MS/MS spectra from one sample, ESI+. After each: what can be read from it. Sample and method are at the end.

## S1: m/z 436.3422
strong [above 30% of base peak]:
70.0652	84.0807	149.0234 [C8H5O3+]
medium [5-30%]:
57.0702 [C4H9+]	60.0448	71.0684	71.0856 [C5H11+]	72.0808	84.0444	86.0963	110.0712	129.1021	136.0759	167.0340 [C8H7O4+]	187.1078
weak [below 5%]:
56.0498	74.0601	83.0604	87.0556	88.0393	91.0543	102.0549	112.0872	113.0712	115.0866	120.0808	135.0769	162.0789	175.1194	240.1345	279.1573	356.2893	411.0513
Call: Composition C26H46NO4+; not identified further. Likely class: Benzene and substituted derivatives. Observed at 124 s.

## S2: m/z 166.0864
strong [above 30% of base peak]:
120.0808 [C8H10N+ (loss of CH2O2)]
medium [5-30%]:
103.0543 [C8H7+ (loss of CH5NO2)]	114.9709	137.9867	142.9668	166.0860 [C9H12NO2+ (precursor)]
weak [below 5%]:
56.9651	67.0544	78.9498	79.0542	80.9450	81.0702	83.9297	84.9596	93.0700	96.9604	107.0491	116.9661	124.0869	124.9561	131.0494	138.0549	138.0662	139.9824	148.0184	148.0748
Call: Likely formula C9H11NO2 ([M+H]+, ion C9H12NO2+). Observed at 120 s.

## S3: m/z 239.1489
strong [above 30% of base peak]:
57.0702 [C4H9+]	67.0544 [C5H7+]	71.0856 [C5H11+]	81.0699 [C6H9+]	89.0596 [C4H9O2+]	95.0856 [C7H11+]	133.0860 [C6H13O3+]
medium [5-30%]:
55.0545 [C4H7+]	55.9347	56.9649	61.0110	69.0701 [C5H9+]	70.9442	71.0493 [C4H7O+]	79.0543 [C6H7+]	83.0856 [C6H11+]	84.9596	85.0645 [C5H9O+]	85.1011 [C6H13+]	91.0542 [C7H7+]	93.0698 [C7H9+]	95.0493 [C6H7O+]	97.0647 [C6H9O+]	97.1012 [C7H13+]	105.0699 [C8H9+]	107.0857 [C8H11+]	109.1010 [C8H13+]	111.0805 [C7H11O+]	121.1015 [C9H13+]	123.1167 [C9H15+]	147.1168	161.1326	177.0109	215.9134	221.1536	239.1455
Call: Composition C10H23O6+; not identified further. Observed at 121 s.
Chance of each structure for C10H22O6 [M+H]+: pentaethylene glycol, OCCOCCOCCOCCOCCO, p=0.30 | other, p=0.70

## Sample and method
MS platform: Q Exactive
Study design: Mouse oesophagus tissue extracts from a Chagas disease model, comparing infected and uninfected animals collected at 12 and 89 days.
Preparation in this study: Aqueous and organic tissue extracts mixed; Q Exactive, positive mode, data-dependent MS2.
Method: Q Exactive, positive mode, ddMS2
Run type: pooled QC
Dataset: Mice GIMap Oesophagus Positive
Repository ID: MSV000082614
